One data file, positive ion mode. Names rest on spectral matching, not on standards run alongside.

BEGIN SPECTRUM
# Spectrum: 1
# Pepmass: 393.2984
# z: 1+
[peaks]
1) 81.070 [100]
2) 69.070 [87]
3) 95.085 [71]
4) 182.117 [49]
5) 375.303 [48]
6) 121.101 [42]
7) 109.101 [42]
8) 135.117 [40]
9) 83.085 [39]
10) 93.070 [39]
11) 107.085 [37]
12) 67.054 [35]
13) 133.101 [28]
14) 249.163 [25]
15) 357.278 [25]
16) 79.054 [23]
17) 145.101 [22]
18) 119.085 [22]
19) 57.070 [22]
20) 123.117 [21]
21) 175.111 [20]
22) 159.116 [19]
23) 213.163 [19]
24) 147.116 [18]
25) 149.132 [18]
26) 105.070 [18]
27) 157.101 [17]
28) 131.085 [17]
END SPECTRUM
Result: Composition C24H41O4+; not identified further. Elutes at 459 s.
Peak assignments: 57.070 C4H9+ | 67.054 C5H7+ | 69.070 C5H9+ | 79.054 C6H7+ | 81.070 C6H9+ | 83.085 C6H11+ | 93.070 C7H9+ | 95.085 C7H11+ | 105.070 C8H9+ | 107.085 C8H11+ | 109.101 C8H13+ | 119.085 C9H11+ | 121.101 C9H13+ | 123.117 C9H15+ | 131.085 C10H11+ | 133.101 C10H13+ | 135.117 C10H15+ | 145.101 C11H13+ | 147.116 C11H15+ | 149.132 C11H17+ | 157.101 C12H13+ | 159.116 C12H15+ | 175.111 C12H15O+ | 213.163 C16H21+ | 357.278 C24H37O2+ (loss of 2 H2O)

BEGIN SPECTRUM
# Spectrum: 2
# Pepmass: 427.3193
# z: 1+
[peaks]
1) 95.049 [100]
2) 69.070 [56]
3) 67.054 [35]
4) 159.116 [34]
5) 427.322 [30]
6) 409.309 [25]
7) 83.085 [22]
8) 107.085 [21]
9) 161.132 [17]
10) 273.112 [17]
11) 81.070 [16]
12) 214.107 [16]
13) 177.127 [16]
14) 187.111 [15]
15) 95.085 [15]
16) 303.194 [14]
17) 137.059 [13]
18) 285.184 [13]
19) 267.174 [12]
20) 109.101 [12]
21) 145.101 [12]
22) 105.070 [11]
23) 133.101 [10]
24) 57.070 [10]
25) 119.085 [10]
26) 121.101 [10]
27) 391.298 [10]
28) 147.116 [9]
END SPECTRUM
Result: Composition C28H43O3+; not identified further. Elutes at 456 s.
Peak assignments: 57.070 C4H9+ | 67.054 C5H7+ | 69.070 C5H9+ | 81.070 C6H9+ | 83.085 C6H11+ | 95.049 C6H7O+ | 95.085 C7H11+ | 105.070 C8H9+ | 107.085 C8H11+ | 109.101 C8H13+ | 119.085 C9H11+ | 121.101 C9H13+ | 133.101 C10H13+ | 137.059 C8H9O2+ | 145.101 C11H13+ | 147.116 C11H15+ | 159.116 C12H15+ | 161.132 C12H17+ | 177.127 C12H17O+ | 187.111 C13H15O+ | 267.174 C19H23O+ | 285.184 C19H25O2+ | 303.194 C19H27O3+ | 391.298 C28H39O+ (loss of 2 H2O) | 409.309 C28H41O2+ (loss of H2O) | 427.322 C28H43O3+ precursor

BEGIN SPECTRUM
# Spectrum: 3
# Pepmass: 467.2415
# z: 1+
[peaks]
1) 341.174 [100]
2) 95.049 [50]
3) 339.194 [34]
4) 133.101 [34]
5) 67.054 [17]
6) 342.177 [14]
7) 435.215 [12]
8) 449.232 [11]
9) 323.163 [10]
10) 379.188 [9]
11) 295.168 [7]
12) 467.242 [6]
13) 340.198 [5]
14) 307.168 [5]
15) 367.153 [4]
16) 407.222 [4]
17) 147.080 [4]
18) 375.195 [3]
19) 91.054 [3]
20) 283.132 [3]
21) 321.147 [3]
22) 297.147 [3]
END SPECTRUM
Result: Tentative composition C28H35O6+. Elutes at 459 s.
Peak assignments: 67.054 C5H7+ | 95.049 C6H7O+ | 133.101 C10H13+ | 295.168 C20H23O2+ | 307.168 C21H23O2+ | 323.163 C21H23O3+ | 339.194 C22H27O3+ | 341.174 C21H25O4+ | 367.153 C22H23O5+ | 379.188 C24H27O4+ (loss of C4H8O2) | 407.222 C26H31O4+ (loss of C2H4O2) | 435.215 C27H31O5+ (loss of CH4O) | 449.232 C28H33O5+ (loss of H2O) | 467.242 C28H35O6+ precursor

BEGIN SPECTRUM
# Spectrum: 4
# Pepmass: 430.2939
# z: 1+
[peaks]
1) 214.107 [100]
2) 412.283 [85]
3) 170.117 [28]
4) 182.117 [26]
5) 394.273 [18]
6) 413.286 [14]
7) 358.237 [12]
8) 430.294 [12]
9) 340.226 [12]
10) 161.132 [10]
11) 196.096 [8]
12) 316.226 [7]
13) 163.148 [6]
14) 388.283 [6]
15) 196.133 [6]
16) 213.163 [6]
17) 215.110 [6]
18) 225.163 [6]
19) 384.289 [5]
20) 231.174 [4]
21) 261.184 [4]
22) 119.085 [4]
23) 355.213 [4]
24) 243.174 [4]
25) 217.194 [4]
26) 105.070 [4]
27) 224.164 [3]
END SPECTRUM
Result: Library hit: c1(C(=O)C2C3C(C)CC(C)CC3C=CC2C2(C)OC2C)c(O)c(C(C)CC)n(C)c1O; C26H39NO4; [M+H]+. Elutes at 455 s.
Peak assignments: 105.070 C8H9+ | 119.085 C9H11+ | 161.132 C12H17+ | 163.148 C12H19+ | 170.117 C9H16NO2+ (piece *c1c(O)c(C(C)CC)n(C)c1O) | 182.117 C10H16NO2+ | 196.096 C10H14NO3+ (piece *C(=O)c1c(O)c(C(C)CC)n(C)c1O) | 196.133 C11H18NO2+ | 213.163 C16H21+ | 214.107 C10H16NO4+ | 217.194 C16H25+ | 224.164 C13H22NO2+ | 225.163 C17H21+ | 231.174 C16H23O+ | 243.174 C17H23O+ | 261.184 C17H25O2+ (piece *C(=O)C1C2C(C)CC(C)CC2C=CC1C1(C)OC1C) | 316.226 C20H30NO2+ | 340.226 C22H30NO2+ (loss of C4H10O2) | 358.237 C22H32NO3+ (piece *C1C=CC2CC(C)CC(C)C2C1C(=O)c1c(O)c(C(C)CC)n(C)c1O) | 384.289 C25H38NO2+ (loss of CH2O2) | 388.283 C24H38NO3+ (loss of C2H2O) | 394.273 C26H36NO2+ (loss of 2 H2O) | 412.283 C26H38NO3+ (loss of H2O) | 430.294 C26H40NO4+ precursor

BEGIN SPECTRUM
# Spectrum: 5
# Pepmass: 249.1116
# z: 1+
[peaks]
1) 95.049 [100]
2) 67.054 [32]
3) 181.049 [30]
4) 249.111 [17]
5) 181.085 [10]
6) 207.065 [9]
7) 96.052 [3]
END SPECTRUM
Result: Composition C14H17O4+; not identified further. Elutes at 455 s.
Peak assignments: 67.054 C5H7+ | 95.049 C6H7O+ | 181.049 C9H9O4+ (loss of C5H8) | 181.085 C10H13O3+ (loss of C4H4O) | 207.065 C11H11O4+ (loss of C3H6) | 249.111 C14H17O4+ precursor

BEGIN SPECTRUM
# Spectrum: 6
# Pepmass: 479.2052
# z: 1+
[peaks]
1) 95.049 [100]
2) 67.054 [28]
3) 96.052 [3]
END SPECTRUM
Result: C28H32O8, seen as [M+H-H2O]+. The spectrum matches bisorbibutenolide, CC=CC=CC(=O)C1C(C2(C)OC(=O)C(C)=C2O)C2C(=C(O)C=CC=CC)C(=O)C1(C)C(=O)C2(C)O (MSI level 2). (Dihydrofurans). Elutes at 460 s.
Peak assignments: 67.054 C5H7+ (piece *C=CC=CC) | 95.049 C6H7O+ (piece *C(=O)C=CC=CC)

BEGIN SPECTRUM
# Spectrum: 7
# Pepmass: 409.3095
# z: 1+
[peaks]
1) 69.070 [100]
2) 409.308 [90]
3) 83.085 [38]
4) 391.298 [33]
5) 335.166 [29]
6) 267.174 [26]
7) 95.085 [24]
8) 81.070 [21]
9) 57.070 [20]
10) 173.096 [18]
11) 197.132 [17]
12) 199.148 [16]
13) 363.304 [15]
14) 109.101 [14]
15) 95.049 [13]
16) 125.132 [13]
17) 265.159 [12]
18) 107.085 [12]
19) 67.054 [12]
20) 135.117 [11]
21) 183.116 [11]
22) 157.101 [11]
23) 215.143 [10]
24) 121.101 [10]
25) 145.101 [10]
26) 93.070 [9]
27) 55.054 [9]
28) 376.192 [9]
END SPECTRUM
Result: Composition C28H41O2+; not identified further. Class: Steroids and steroid derivatives. Elutes at 458 s.
Peak assignments: 55.054 C4H7+ | 57.070 C4H9+ | 67.054 C5H7+ | 69.070 C5H9+ | 81.070 C6H9+ | 83.085 C6H11+ | 93.070 C7H9+ | 95.049 C6H7O+ | 95.085 C7H11+ | 107.085 C8H11+ | 109.101 C8H13+ | 121.101 C9H13+ | 125.132 C9H17+ | 135.117 C10H15+ | 145.101 C11H13+ | 157.101 C12H13+ | 173.096 C12H13O+ | 183.116 C14H15+ | 197.132 C15H17+ | 199.148 C15H19+ | 215.143 C15H19O+ | 265.159 C19H21O+ | 267.174 C19H23O+ | 363.304 C27H39+ (loss of CH2O2) | 391.298 C28H39O+ (loss of H2O) | 409.308 C28H41O2+ precursor

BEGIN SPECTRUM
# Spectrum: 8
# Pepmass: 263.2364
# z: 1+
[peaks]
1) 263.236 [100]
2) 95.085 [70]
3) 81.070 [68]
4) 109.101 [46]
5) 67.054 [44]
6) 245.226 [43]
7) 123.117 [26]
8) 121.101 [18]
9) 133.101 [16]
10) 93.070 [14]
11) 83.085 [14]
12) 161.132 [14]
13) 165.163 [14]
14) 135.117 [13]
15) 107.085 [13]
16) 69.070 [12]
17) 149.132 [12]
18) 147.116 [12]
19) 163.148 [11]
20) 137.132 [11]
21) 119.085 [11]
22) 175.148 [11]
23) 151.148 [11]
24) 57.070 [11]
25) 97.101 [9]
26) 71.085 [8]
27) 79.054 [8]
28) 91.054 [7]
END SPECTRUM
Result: Composition C18H31O+; not identified further. Class: Fatty Acyls. Elutes at 460 s.
Peak assignments: 57.070 C4H9+ | 67.054 C5H7+ | 69.070 C5H9+ | 71.085 C5H11+ | 79.054 C6H7+ | 81.070 C6H9+ | 83.085 C6H11+ | 91.054 C7H7+ | 93.070 C7H9+ | 95.085 C7H11+ | 97.101 C7H13+ | 107.085 C8H11+ | 109.101 C8H13+ | 119.085 C9H11+ | 121.101 C9H13+ | 123.117 C9H15+ | 133.101 C10H13+ | 135.117 C10H15+ | 137.132 C10H17+ | 147.116 C11H15+ | 149.132 C11H17+ | 151.148 C11H19+ | 161.132 C12H17+ | 163.148 C12H19+ | 165.163 C12H21+ (loss of C6H10O) | 175.148 C13H19+ (loss of C5H12O) | 245.226 C18H29+ (loss of H2O) | 263.236 C18H31O+ precursor

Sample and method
Organism listed for the study: Alternaria
Acquired on: Q Exactive
Study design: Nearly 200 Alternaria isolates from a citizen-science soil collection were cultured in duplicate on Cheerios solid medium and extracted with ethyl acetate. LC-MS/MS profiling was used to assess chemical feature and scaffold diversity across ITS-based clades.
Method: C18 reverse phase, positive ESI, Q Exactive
Material: fungal culture extract
Extract: ethyl acetate
Time: 3 weeks
Project: Chemical and Genetic Fungal Diversity
Accession: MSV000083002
